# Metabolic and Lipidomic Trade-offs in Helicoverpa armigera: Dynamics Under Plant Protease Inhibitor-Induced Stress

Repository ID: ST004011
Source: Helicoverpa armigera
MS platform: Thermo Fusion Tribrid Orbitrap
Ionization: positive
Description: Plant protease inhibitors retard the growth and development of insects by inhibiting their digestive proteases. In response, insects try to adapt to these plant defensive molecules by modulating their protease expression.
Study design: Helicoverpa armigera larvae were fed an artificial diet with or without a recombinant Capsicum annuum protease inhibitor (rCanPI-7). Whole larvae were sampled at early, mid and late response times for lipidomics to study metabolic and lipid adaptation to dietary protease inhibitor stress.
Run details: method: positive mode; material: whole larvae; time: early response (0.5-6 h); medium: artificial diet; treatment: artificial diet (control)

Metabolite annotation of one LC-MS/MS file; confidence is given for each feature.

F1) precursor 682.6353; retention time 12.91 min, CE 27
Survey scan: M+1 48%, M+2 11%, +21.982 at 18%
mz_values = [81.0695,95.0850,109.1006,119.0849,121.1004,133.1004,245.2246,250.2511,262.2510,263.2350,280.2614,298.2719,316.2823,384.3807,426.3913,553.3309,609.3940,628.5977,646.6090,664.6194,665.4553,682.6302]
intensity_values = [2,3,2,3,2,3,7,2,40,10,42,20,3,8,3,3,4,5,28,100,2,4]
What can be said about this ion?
C42H84NO5+; most likely C42H83NO5 as [M+H]+. No structure assigned. Class: Sphingolipids.
Peak formulas, by exact mass: 682.6302 C42H84NO5+ (precursor); 664.6194 C42H82NO4+ (loss of H2O); 646.6090 C42H80NO3+ (loss of 2 H2O); 628.5977 C42H78NO2+ (loss of 3 H2O); 384.3807 C24H50NO2+; 298.2719 C18H36NO2+; 280.2614 C18H34NO+; 263.2350 C18H31O+; 262.2510 C18H32N+; 245.2246 C18H29+

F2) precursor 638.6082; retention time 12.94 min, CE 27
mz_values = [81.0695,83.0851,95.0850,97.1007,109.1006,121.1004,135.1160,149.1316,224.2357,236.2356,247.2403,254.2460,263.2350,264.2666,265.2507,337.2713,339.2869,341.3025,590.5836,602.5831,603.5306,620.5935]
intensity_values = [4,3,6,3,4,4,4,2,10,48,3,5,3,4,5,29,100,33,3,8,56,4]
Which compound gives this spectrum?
Composition C40H80NO4+; not identified further.
Peak formulas, by exact mass: 602.5831 C40H76NO2+ (loss of 2 H2O); 341.3025 C21H41O3+; 339.2869 C21H39O3+; 337.2713 C21H37O3+; 265.2507 C18H33O+; 254.2460 C16H32NO+; 236.2356 C16H30N+; 224.2357 C15H30N+; 121.1004 C9H13+; 109.1006 C8H13+; 95.0850 C7H11+

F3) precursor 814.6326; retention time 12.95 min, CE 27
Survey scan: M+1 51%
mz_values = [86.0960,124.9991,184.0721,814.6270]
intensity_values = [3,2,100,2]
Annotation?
C46H89NO8P+; most likely C46H88NO8P as [M+H]+. No structure assigned. Class: Glycerophospholipids.
Peak formulas, by exact mass: 814.6270 C46H89NO8P+ (precursor); 184.0721 C5H15NO4P+

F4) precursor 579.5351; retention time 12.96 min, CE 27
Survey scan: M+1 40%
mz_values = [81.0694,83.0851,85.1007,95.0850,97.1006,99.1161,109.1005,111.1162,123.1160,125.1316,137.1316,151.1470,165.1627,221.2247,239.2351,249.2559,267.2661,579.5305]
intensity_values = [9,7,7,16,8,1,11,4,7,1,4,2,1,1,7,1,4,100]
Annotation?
Composition C37H71O4+; not identified further. Class: Glycerolipids.
Peak formulas, by exact mass: 579.5305 C37H71O4+ (precursor); 267.2661 C18H35O+; 249.2559 C18H33+; 239.2351 C16H31O+; 221.2247 C16H29+; 165.1627 C12H21+; 151.1470 C11H19+; 137.1316 C10H17+; 125.1316 C9H17+; 123.1160 C9H15+; 111.1162 C8H15+; 109.1005 C8H13+; 97.1006 C7H13+; 95.0850 C7H11+; 85.1007 C6H13+; 83.0851 C6H11+; 81.0694 C6H9+

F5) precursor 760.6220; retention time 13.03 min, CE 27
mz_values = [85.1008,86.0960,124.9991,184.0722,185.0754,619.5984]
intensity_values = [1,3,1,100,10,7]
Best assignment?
Composition C43H87NO7P+; not identified further. Class: Glycerophospholipids.
Peak formulas, by exact mass: 619.5984 C41H79O3+; 184.0722 C5H15NO4P+

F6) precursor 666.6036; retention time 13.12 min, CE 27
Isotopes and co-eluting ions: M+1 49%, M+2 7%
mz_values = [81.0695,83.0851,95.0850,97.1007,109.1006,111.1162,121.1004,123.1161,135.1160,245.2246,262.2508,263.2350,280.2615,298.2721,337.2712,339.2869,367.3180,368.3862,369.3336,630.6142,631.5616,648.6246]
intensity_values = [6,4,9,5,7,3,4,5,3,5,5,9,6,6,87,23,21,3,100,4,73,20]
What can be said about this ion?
diacylglycerol; DG 18:2_20:0; C41H76O5; [M+NH4]+. Chain lengths come from the fragments; sn-positions and double-bond positions are open.
Peak formulas, by exact mass: 631.5616 C41H75O4+ (loss of H2O + NH3); 369.3336 C23H45O3+; 367.3180 C23H43O3+; 339.2869 C21H39O3+; 337.2712 C21H37O3+; 298.2721 C18H36NO2+; 280.2615 C18H34NO+; 263.2350 C18H31O+; 262.2508 C18H32N+; 245.2246 C18H29+; 123.1161 C9H15+; 109.1006 C8H13+; 97.1007 C7H13+; 95.0850 C7H11+; 83.0851 C6H11+; 81.0695 C6H9+

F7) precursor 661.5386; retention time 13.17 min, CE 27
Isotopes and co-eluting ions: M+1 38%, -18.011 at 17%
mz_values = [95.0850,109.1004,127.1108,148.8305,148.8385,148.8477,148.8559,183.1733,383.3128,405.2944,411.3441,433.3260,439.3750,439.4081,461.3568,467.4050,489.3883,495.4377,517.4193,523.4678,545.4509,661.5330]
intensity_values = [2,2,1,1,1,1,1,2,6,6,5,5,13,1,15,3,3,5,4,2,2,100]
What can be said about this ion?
C39H74NaO6+; most likely C39H74O6 as [M+Na]+. No structure assigned. Class: Glycerolipids.
Peak formulas, by exact mass: 661.5330 C39H74NaO6+ (precursor); 545.4509 C33H62NaO4+; 517.4193 C31H58NaO4+; 495.4377 C31H59O4+; 489.3883 C29H54NaO4+; 461.3568 C27H50NaO4+; 439.3750 C27H51O4+; 433.3260 C25H46NaO4+; 411.3441 C25H47O4+; 405.2944 C23H42NaO4+; 383.3128 C23H43O4+; 183.1733 C12H23O+; 127.1108 C8H15O+; 109.1004 C8H13+; 95.0850 C7H11+

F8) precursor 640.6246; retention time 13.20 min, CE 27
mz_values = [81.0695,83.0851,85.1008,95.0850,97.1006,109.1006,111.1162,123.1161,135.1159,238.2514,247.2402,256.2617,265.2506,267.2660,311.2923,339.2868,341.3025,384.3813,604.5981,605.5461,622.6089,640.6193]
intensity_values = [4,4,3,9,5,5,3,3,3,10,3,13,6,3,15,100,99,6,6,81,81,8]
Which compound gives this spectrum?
Composition C40H82NO4+; not identified further. Class: Glycerolipids.
Peak formulas, by exact mass: 640.6193 C40H82NO4+ (precursor); 622.6089 C40H80NO3+ (loss of H2O); 604.5981 C40H78NO2+ (loss of 2 H2O); 384.3813 C24H50NO2+; 341.3025 C21H41O3+; 339.2868 C21H39O3+; 311.2923 C20H39O2+; 265.2506 C18H33O+; 256.2617 C16H34NO+; 238.2514 C16H32N+; 109.1006 C8H13+; 97.1006 C7H13+; 95.0850 C7H11+; 83.0851 C6H11+
